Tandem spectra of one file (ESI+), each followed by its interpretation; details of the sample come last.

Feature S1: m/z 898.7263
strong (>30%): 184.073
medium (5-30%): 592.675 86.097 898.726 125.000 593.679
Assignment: [M+H]+ of PC 44:2, C52H100NO8P (rule-based lipid annotation). Sum composition; the individual chains are not resolved. RT = 16.9 min.
Peak assignments: m/z 86.097 C5H12N+; m/z 125.000 C2H6O4P+; m/z 184.073 C5H15NO4P+; m/z 898.726 C52H101NO8P+ (precursor)

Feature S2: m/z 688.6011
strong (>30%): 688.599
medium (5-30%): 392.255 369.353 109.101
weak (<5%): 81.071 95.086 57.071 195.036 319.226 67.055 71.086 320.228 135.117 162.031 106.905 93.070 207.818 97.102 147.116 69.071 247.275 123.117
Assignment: Level 3: CE 20:5 | C47H74O2 | [M+NH4]+. The chain is known only by its carbons and double bonds. RT = 17.1 min.
Peak assignments: m/z 57.071 C4H9+; m/z 67.055 C5H7+; m/z 69.071 C5H9+; m/z 71.086 C5H11+; m/z 81.071 C6H9+; m/z 93.070 C7H9+; m/z 95.086 C7H11+; m/z 97.102 C7H13+; m/z 109.101 C8H13+; m/z 123.117 C9H15+; m/z 135.117 C10H15+; m/z 369.353 C27H45+; m/z 688.599 C47H78NO2+ (precursor)

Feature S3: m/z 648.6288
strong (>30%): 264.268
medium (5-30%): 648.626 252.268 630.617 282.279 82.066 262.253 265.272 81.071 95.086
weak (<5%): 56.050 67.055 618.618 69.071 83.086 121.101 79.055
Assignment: [M+H]+ of Cer 18:1;O2/24:1, C42H81NO3 (rule-based lipid annotation). RT = 16.9 min.
Peak assignments: m/z 56.050 C3H6N+; m/z 67.055 C5H7+; m/z 81.071 C6H9+; m/z 82.066 C5H8N+; m/z 95.086 C7H11+; m/z 262.253 C18H32N+; m/z 648.626 C42H82NO3+ (precursor)

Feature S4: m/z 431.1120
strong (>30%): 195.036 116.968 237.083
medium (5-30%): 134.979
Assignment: Unknown. RT = 17.2 min

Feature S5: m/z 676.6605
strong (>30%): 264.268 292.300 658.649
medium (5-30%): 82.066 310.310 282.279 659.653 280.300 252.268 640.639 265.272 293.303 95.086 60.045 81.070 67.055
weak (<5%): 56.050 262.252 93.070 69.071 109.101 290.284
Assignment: Lipid: Cer 44:2;O2 (C44H85NO3, [M+H]+). Sum composition; the individual chains are not resolved. RT = 17.1 min.
Peak assignments: m/z 56.050 C3H6N+; m/z 60.045 C2H6NO+; m/z 67.055 C5H7+; m/z 81.070 C6H9+; m/z 82.066 C5H8N+; m/z 93.070 C7H9+; m/z 95.086 C7H11+; m/z 640.639 C44H82NO+ (2 H2O lost)

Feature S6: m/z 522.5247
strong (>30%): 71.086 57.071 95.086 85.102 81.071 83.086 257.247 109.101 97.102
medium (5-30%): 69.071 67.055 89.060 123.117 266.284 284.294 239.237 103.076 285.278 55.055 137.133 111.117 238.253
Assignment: Composition C34H68NO2+; not identified further. RT = 17.2 min.
Peak assignments: m/z 55.055 C4H7+; m/z 57.071 C4H9+; m/z 67.055 C5H7+; m/z 69.071 C5H9+; m/z 71.086 C5H11+; m/z 81.071 C6H9+; m/z 83.086 C6H11+; m/z 85.102 C6H13+; m/z 95.086 C7H11+; m/z 97.102 C7H13+; m/z 103.076 C5H11O2+; m/z 109.101 C8H13+; m/z 111.117 C8H15+; m/z 123.117 C9H15+; m/z 137.133 C10H17+; m/z 239.237 C16H31O+

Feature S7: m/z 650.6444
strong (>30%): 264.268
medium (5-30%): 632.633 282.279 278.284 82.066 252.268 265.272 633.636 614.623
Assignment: ceramide; Cer 18:1;O2/24:0; C42H83NO3; [M+H]+. Double-bond positions are not determined. RT = 17.0 min.
Peak assignments: m/z 82.066 C5H8N+

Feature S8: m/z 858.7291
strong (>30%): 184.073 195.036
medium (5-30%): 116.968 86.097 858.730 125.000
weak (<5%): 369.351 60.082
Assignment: [M+H]+ of PC O-42:1, C50H100NO7P (rule-based lipid annotation). Sum composition; the individual chains are not resolved. RT = 17.2 min.
Peak assignments: m/z 86.097 C5H12N+; m/z 125.000 C2H6O4P+; m/z 184.073 C5H15NO4P+; m/z 858.730 C50H101NO7P+ (precursor)

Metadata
Species: Homo sapiens
MS platform: Q-Exactive MS
Study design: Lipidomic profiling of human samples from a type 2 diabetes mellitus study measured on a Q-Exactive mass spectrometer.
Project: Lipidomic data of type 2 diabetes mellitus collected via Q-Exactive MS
Tags: metabolomics
Accession: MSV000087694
